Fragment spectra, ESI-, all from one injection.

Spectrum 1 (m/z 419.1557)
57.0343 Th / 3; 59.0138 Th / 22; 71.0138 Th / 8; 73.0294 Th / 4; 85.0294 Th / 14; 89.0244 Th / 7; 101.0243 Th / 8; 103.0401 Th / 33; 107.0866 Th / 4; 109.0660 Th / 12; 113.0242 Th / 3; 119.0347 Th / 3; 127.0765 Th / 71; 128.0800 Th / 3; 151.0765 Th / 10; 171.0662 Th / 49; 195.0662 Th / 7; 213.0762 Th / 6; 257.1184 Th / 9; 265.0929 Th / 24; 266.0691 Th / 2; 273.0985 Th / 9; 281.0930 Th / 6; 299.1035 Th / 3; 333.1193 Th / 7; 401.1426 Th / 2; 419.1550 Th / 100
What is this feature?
C18H27O11-; most likely C18H28O11 as [M-H]-. No structure assigned. Estimated probability 0.98. Collision energy 27.5.

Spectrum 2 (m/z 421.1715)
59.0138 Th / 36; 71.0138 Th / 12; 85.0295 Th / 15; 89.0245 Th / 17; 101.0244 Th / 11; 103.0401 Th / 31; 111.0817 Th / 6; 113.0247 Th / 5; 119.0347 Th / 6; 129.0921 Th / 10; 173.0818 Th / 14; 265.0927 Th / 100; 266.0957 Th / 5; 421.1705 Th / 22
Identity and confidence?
C18H29O11-; most likely C18H30O11 as [M-H]-. No structure assigned. Estimated probability 0.99. Collision energy 27.5.

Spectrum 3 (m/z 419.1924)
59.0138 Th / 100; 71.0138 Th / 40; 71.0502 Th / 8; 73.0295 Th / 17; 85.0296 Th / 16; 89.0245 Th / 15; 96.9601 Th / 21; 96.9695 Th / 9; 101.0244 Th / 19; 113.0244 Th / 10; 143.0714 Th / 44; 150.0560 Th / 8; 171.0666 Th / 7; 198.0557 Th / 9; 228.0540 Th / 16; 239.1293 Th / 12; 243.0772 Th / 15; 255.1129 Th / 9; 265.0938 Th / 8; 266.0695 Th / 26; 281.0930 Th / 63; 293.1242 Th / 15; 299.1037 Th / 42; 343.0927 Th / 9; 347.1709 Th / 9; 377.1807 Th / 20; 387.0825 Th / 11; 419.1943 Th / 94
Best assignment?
Composition C19H31O10-; not identified further. Estimated probability 0.94. Collision energy 27.5.

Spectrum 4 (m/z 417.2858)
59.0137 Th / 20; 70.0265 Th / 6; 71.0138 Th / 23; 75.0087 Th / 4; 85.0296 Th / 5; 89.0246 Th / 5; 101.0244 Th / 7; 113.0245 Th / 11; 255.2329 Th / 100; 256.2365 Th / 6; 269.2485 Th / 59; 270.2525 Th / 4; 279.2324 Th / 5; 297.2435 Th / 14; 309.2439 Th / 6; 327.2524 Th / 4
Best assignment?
Assigned ions: 297.2435 C18H33O3-, 269.2485 C17H33O2-, 255.2329 C16H31O2-, 113.0245 C5H5O3-, 71.0138 C3H3O2-, 59.0137 C2H3O2-. C22H41O7-; most likely C22H42O7 as [M-H]-. No structure assigned. Estimated probability 0.96. Collision energy 27.5.
Possible structures for C22H42O7 [M-H]- (probability): CCCCCCCCCCCCCCCC(=O)C1(O)OC(CO)C(O)C(O)C1O, p=24%; CCCCCCCCCCCCCCCC(=O)C(O)C(=O)C(O)C(O)C(O)CO (in silico), p=4%; not listed, p=72%

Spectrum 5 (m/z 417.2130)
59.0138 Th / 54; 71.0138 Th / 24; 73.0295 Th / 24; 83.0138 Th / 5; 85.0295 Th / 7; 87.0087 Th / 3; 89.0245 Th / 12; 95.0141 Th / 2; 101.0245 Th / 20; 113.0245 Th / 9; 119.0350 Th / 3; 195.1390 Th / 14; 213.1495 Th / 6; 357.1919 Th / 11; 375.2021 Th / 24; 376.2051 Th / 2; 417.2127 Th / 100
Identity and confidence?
Composition C20H33O9-; not identified further. Estimated probability 1.00. Collision energy 27.5.

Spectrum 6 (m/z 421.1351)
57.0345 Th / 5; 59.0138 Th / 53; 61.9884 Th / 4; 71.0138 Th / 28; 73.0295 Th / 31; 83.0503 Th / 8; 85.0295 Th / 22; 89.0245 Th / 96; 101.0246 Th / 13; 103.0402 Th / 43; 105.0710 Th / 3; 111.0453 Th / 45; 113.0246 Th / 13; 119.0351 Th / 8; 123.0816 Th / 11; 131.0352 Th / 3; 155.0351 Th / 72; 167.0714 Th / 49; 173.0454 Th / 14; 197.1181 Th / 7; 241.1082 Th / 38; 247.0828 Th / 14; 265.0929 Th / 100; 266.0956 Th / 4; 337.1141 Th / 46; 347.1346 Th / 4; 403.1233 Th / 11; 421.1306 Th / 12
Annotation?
C17H25O12-; most likely C17H26O12 as [M-H]-. No structure assigned. Estimated probability 0.94. Collision energy 27.5.

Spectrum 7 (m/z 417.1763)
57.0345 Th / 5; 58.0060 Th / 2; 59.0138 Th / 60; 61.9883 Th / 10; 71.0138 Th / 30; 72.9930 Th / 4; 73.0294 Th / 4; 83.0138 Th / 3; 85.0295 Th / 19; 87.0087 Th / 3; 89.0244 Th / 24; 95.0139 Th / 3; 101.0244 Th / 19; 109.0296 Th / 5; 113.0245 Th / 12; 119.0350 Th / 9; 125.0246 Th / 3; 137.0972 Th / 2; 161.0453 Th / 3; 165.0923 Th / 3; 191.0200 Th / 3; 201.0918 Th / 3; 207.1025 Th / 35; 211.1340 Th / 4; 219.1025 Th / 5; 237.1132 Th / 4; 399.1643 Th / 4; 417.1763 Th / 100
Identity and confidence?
Fragments: 207.1025 C12H15O3-, 101.0244 C4H5O3-, 89.0244 C3H5O3-, 85.0295 C4H5O2-, 71.0138 C3H3O2-, 59.0138 C2H3O2-. Composition C19H29O10-; not identified further. Estimated probability 1.00. Collision energy 27.5.

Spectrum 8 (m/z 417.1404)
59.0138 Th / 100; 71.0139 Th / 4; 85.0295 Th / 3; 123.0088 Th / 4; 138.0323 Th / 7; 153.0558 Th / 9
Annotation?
Composition C18H25O11-; not identified further. Estimated probability 0.99. Collision energy 27.5.

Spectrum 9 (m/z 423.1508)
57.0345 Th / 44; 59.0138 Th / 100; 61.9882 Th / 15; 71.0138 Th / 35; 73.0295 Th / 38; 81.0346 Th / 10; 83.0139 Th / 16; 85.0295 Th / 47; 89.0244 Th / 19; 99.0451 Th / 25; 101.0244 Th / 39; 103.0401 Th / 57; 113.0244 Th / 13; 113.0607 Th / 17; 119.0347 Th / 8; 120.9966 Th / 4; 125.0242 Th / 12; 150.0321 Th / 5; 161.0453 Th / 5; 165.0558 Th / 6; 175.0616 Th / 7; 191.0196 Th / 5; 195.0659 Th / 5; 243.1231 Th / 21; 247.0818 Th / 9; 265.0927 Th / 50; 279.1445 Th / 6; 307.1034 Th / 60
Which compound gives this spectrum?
No annotation. Collision energy 27.5.

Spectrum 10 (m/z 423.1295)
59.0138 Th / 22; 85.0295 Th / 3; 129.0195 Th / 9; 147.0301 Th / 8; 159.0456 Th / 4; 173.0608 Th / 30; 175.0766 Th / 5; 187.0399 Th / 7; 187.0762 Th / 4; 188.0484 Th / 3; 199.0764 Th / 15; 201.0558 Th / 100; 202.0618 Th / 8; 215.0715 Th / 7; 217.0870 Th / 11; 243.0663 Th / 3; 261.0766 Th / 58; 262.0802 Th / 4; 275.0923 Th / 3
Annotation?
Fragments: 261.0766 C14H13O5-, 201.0558 C12H9O3-. C20H23O10-; most likely C20H24O10 as [M-H]-. No structure assigned. Estimated probability 0.98. Collision energy 27.5.

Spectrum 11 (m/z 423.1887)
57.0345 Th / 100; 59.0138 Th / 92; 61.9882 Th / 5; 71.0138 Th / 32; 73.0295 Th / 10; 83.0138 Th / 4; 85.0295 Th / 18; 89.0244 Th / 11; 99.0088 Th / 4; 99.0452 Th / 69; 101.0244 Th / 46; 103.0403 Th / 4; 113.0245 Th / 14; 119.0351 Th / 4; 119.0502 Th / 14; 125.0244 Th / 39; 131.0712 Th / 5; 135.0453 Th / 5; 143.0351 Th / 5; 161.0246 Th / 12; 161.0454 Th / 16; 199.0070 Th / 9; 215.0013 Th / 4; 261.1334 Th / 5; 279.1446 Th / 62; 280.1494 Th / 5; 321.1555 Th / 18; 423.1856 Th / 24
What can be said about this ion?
Main product ions: 99.0452 C5H7O2-, 59.0138 C2H3O2-, 57.0345 C3H5O-. C18H31O11-; most likely C18H32O11 as [M-H]-. No structure assigned. Class: Saccharolipids. Estimated probability 0.95. Collision energy 27.5.

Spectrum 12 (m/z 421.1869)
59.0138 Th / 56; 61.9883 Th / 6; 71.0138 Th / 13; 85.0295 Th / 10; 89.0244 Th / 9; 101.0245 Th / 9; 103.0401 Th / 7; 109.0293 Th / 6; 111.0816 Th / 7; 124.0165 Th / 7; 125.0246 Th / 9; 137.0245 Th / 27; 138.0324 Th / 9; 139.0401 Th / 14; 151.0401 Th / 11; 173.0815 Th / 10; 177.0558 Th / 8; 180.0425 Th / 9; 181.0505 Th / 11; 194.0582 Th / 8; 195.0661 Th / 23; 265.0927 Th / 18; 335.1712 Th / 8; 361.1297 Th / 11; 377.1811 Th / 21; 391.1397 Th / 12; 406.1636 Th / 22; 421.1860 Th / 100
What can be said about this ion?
Main product ions: 195.0661 C10H11O4-, 137.0245 C7H5O3-, 59.0138 C2H3O2-. Composition C22H29O8-; not identified further. Estimated probability 1.00. Collision energy 27.5.

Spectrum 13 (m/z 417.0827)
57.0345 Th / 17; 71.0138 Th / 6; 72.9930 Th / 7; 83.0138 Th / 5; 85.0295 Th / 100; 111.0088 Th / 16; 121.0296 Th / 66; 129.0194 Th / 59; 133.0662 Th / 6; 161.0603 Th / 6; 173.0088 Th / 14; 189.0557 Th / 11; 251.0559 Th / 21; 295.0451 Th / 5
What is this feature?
C20H17O10-; most likely C20H18O10 as [M-H]-. No structure assigned. Estimated probability 1.00. Collision energy 27.5.

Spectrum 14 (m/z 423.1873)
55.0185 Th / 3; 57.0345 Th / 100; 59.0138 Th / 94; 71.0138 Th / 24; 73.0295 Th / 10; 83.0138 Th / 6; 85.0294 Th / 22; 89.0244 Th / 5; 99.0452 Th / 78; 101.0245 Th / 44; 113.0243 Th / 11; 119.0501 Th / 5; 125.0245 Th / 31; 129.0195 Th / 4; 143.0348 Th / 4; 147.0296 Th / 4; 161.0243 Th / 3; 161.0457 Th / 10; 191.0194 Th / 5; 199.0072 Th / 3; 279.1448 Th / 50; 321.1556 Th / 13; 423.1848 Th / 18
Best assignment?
Assigned ions: 99.0452 C5H7O2-, 59.0138 C2H3O2-, 57.0345 C3H5O-. Composition C18H31O11-; not identified further. Estimated probability 0.99. Collision energy 27.5.

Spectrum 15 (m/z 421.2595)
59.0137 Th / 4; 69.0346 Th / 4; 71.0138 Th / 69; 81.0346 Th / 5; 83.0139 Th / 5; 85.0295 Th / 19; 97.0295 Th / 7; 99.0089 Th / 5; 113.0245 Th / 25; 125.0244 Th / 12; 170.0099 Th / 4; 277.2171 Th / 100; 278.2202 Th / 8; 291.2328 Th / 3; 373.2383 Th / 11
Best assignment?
C24H37O6-; most likely C24H38O6 as [M-H]-. No structure assigned. Class: Fatty Acyls. Estimated probability 0.97. Collision energy 27.5.

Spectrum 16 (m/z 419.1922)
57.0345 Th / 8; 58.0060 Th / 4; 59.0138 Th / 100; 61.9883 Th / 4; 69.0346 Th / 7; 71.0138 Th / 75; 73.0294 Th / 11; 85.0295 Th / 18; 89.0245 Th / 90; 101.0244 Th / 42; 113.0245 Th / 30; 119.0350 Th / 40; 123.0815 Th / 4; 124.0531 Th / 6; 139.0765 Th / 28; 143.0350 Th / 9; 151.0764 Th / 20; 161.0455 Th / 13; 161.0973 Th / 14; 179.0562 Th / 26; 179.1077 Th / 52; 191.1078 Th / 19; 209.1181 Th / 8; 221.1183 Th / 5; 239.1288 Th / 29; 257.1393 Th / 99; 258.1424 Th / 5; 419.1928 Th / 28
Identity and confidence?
Composition C19H31O10-; not identified further. Estimated probability 1.00. Collision energy 27.5.

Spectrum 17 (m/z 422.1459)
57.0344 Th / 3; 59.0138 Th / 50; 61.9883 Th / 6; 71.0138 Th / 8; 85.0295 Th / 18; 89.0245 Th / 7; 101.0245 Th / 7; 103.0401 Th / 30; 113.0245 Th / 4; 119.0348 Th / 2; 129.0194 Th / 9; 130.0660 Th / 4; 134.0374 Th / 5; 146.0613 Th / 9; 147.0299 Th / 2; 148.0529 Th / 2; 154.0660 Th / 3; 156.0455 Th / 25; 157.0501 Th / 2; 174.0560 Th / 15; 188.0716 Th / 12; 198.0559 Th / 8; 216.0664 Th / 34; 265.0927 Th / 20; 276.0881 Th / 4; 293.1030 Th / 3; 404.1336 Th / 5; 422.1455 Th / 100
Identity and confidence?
Fragment formulas: 216.0664 C12H10NO3-, 103.0401 C4H7O3-, 59.0138 C2H3O2-. Composition C20H24NO9-; not identified further. Estimated probability 0.97. Collision energy 27.5.

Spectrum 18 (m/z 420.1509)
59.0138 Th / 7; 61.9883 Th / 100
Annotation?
The ion is best explained as C17H26NO11-. Collision energy 27.5.

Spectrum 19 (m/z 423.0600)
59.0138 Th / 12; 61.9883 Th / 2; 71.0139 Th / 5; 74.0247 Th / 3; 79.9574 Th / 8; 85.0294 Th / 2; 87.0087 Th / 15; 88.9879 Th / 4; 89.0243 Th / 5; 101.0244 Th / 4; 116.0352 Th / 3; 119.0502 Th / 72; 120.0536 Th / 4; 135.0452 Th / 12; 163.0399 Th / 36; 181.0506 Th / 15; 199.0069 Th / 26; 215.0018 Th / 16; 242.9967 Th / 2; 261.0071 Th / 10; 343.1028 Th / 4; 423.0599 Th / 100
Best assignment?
Assigned ions: 215.0018 C8H7O5S-, 199.0069 C8H7O4S-, 163.0399 C9H7O3-, 119.0502 C8H7O-. C15H19O12S-; most likely C15H20O12S as [M-H]-. No structure assigned. Estimated probability 0.99. Collision energy 27.5.
Possible structures for C15H20O12S [M-H]- (probability): O=C(O)C(Cc1ccc(OS(=O)(=O)O)cc1)OC1OC(CO)C(O)C(O)C1O (in silico), p=10%; O=C(OC1OC(CO)C(O)C(O)C1O)C(O)Cc1ccc(OS(=O)(=O)O)cc1 (in silico), p=6%; not listed, p=84%

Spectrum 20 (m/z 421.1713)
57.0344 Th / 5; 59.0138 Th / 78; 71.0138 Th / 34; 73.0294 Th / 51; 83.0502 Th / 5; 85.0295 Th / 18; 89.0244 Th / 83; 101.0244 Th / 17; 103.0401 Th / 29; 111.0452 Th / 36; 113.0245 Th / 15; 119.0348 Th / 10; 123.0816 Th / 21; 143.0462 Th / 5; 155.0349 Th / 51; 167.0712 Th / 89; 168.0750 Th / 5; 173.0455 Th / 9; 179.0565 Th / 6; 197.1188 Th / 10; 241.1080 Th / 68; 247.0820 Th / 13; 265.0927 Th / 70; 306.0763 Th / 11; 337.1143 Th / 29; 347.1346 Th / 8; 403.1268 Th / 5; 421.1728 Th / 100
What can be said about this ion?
Peaks explained: 265.0927 C10H17O8-, 241.1080 C12H17O5-, 167.0712 C9H11O3-, 89.0244 C3H5O3-, 73.0294 C3H5O2-, 59.0138 C2H3O2-. C18H29O11-; most likely C18H30O11 as [M-H]-. No structure assigned. Estimated probability 0.99. Collision energy 27.5.

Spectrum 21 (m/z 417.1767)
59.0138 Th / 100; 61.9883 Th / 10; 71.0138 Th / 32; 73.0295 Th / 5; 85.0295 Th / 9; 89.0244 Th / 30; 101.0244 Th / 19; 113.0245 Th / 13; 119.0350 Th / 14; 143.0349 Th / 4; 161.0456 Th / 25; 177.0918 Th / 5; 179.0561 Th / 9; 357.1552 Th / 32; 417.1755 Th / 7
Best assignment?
Main product ions: 161.0456 C6H9O5-, 119.0350 C4H7O4-, 101.0244 C4H5O3-, 89.0244 C3H5O3-, 71.0138 C3H3O2-, 59.0138 C2H3O2-. Composition C19H29O10-; not identified further. Estimated probability 1.00. Collision energy 27.5.

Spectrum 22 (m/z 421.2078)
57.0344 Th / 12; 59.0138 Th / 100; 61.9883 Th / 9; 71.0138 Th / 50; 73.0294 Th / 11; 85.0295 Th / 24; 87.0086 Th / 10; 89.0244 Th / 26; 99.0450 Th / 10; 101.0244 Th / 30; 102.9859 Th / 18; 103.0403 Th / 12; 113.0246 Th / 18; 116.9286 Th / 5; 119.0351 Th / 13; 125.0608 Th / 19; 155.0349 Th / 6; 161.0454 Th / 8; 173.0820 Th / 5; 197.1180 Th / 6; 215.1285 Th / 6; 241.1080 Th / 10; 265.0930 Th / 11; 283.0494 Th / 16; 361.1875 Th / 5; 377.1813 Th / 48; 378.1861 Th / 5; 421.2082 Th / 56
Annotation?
C19H33O10-; most likely C19H34O10 as [M-H]-. No structure assigned. Estimated probability 0.94. Collision energy 27.5.

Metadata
Species named by the depositors: Melia azedarach
MS platform: Q Exactive
Title: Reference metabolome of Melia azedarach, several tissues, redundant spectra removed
